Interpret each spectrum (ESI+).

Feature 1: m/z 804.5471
dominant: 184.0717 [C5H15NO4P+]. minor: 146.9805 804.5483 [C46H79NO8P+ (precursor)]. trace: 86.0952 [C5H12N+] 124.9993 185.0747 621.4832 622.4850.
Call: [M+H]+ of PC 38:7, C46H78NO8P. Retention time: 12.5 min.

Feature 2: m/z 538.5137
dominant: 264.2663 [C18H34N+]. major: 520.5050 [C34H66NO2+ loss of H2O]. minor: 252.2662 [C17H34N+] 265.2717 282.2780 521.5046. trace: 79.0532 [C6H7+] 283.2801 502.4999 522.5098.
Call: ceramide; Cer 18:1;O2/16:0; C34H67NO3; [M+H]+. Double-bond positions are not determined. Retention time: 12.8 min.

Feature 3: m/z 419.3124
dominant: 149.0215 [C8H5O3+]. major: 71.0845 [C5H11+] 127.1462 [C9H19+]. minor: 57.0689 [C4H9+] 85.0998 [C6H13+] 171.1353 [C10H19O2+]. trace: 128.1510 147.1140 150.0257 167.0280 275.1604 [C17H23O3+] 417.3115.
Call: Ion formula C26H43O4+; adduct and structure open. Retention time: 11.4 min.

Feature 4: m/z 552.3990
dominant: 184.0709 [C5H15NO4P+]. major: 104.1055 [C5H14NO+] 552.3985 [C28H59NO7P+ (precursor)]. minor: 86.0955 [C5H12N+] 124.9981 [C2H6O4P+]. trace: 60.0802 166.0604 [C5H13NO3P+] 185.0730.
Call: Lipid: LPC 20:0 (C28H58NO7P, [M+H]+). Retention time: 10.3 min.

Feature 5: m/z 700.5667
dominant: 264.2663 [C18H34N+]. minor: 252.2665 [C17H34N+] 265.2693 282.2768 [C18H36NO+] 520.5045 [C34H66NO2+] 682.5579 [C40H76NO7+ loss of H2O]. trace: 266.2746 283.2778 502.4947 521.5108 522.5142 538.5115 683.5620 684.5657.
Call: hexosylceramide; HexCer 18:1;O2/16:0; C40H77NO8; [M+H]+. Retention time: 12.1 min.

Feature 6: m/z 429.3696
dominant: 165.0893 [C10H13O2+] 429.3699 [C29H49O2+ (precursor)]. minor: 137.0960 149.0947 [C10H13O+] 163.1103 [C11H15O+] 177.0894 [C11H13O2+] 205.1205 [C13H17O2+]. trace: 57.0691 [C4H9+] 71.0848 [C5H11+] 107.0852 [C8H11+] 121.1013 135.0790 [C9H11O+] 166.0921 191.1050 [C12H15O2+] 201.1257 [C14H17O+] 219.1367 [C14H19O2+] 303.2300 [C20H31O2+] 411.3585 [C29H47O+ loss of H2O].
Call: Ion formula C29H49O2+; adduct and structure open. Likely class: Prenol lipids. Retention time: 11.9 min.
Ranked candidates for C29H48O2 [M+H]+: Cc1c(C)c2c(c(C)c1O)CCC(C)(C=CCC(C)CCCC(C)CCCC(C)C)O2 0.26 | none of these 0.74

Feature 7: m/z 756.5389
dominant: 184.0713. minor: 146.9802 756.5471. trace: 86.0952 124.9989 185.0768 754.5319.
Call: No confident match or formula. Retention time: 14.5 min.

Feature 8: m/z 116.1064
dominant: 60.0435 [C2H6NO+ loss of C4H8]. minor: 57.0689 [C4H9+ loss of C2H5NO] 58.0641 [C3H8N+ loss of C3H6O]. trace: 43.0171 [C2H3O+ loss of C4H11N] 59.0709 74.0959 [C4H12N+ loss of C2H2O] 74.9354.
Call: Ion formula C6H14NO+; adduct and structure open. Retention time: 11.2 min.

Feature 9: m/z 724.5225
dominant: 361.2715 [C23H37O3+] 724.5233 [C41H75NO7P+ (precursor)]. major: 364.2584. minor: 81.0687 [C6H9+] 91.0534 [C7H7+] 93.0689 [C7H9+] 95.0845 [C7H11+] 105.0687 [C8H9+] 119.0841 [C9H11+] 121.0997 [C9H13+] 133.0995 [C10H13+] 184.0717 [C5H15NO4P+] 203.1775 [C15H23+] 266.2822 [C18H36N+] 279.2651 [C19H35O+] 362.2742 484.2802 583.5054.
Call: Ion formula C41H75NO7P+; adduct and structure open. Likely class: Glycerophospholipids. Retention time: 14.6 min.

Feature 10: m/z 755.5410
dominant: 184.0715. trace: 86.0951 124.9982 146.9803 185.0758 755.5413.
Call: Unknown. Retention time: 12.1 min.

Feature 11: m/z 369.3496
dominant: 369.3485 [C27H45+ (precursor)]. major: 95.0847 [C7H11+] 105.0688 [C8H9+] 109.0995 [C8H13+] 147.1154 [C11H15+] 161.1308 [C12H17+]. minor: 67.0533 [C5H7+] 81.0688 [C6H9+] 83.0853 [C6H11+] 91.0531 [C7H7+] 93.0686 [C7H9+] 107.0845 [C8H11+] 119.0852 121.0990 [C9H13+] 133.0999 [C10H13+] 135.1147 [C10H15+] 149.1307 [C11H17+] 175.1452 [C13H19+].
Call: Ion formula C27H45+; adduct and structure open. Retention time: 12.3 min.

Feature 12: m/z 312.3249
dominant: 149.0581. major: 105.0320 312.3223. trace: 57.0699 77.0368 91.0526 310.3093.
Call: No confident match or formula. Retention time: 11.2 min.

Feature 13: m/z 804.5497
dominant: 184.0714 [C5H15NO4P+]. minor: 146.9802 804.5477 [C46H79NO8P+ (precursor)]. trace: 86.0953 [C5H12N+] 621.4824 [C41H65O4+] 622.4880 745.4737.
Call: [M+H]+ of PC 38:7, C46H78NO8P. Retention time: 12.6 min.

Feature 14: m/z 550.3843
dominant: 184.0716 [C5H15NO4P+]. major: 104.1058 [C5H14NO+] 550.3834 [C28H57NO7P+ (precursor)]. minor: 86.0954 [C5H12N+] 124.9990 [C2H6O4P+]. trace: 60.0804 [C3H10N+] 71.0730 105.1082 149.0565 166.0618 [C5H13NO3P+] 185.0731 532.3746.
Call: Lipid: LPC 20:1 (C28H56NO7P, [M+H]+). Retention time: 9.6 min.

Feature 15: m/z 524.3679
dominant: 184.0714 [C5H15NO4P+] 524.3678 [C26H55NO7P+ (precursor)]. major: 104.1057 [C5H14NO+]. minor: 86.0950 [C5H12N+] 124.9982 [C2H6O4P+]. trace: 60.0797 [C3H10N+] 71.0716 105.1089 166.0608 [C5H13NO3P+] 185.0741 506.3565.
Call: Fragments are those of a lysophosphatidylcholine. Mass fits LPC 18:0, C26H54NO7P, as [M+H]+. Retention time: 9.5 min.

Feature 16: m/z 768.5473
dominant: 184.0715 [C5H15NO4P+]. minor: 627.5309 [C41H71O4+] 628.5356 [C37H75NO4P+] 766.5348 768.5526 [C43H79NO8P+ (precursor)]. trace: 71.0840 [C5H11+] 86.0947 [C5H12N+] 91.0534 [C7H7+] 93.0685 95.0845 [C7H11+] 105.0688 [C8H9+] 109.1011 119.0838 [C9H11+] 146.9813 185.0742 341.3029 [C21H41O3+] 625.5162 626.5198.
Call: Ion formula C43H79NO8P+; adduct and structure open. Likely class: Glycerophospholipids. Retention time: 13.8 min.

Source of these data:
Species: Mus musculus
Instrument: impact II
Preparation in this study: 10 mg tissue extracted with acetonitrile:methanol:water 2:2:1, dried, resuspended in acetonitrile-water 1:1; RP C18 UHPLC (BEH C18) on Bruker Impact II QTOF, positive mode.
Run details: method: reversed-phase C18, positive mode, Impact II QTOF
Data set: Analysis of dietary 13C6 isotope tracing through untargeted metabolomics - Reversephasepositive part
Tags: Kidney
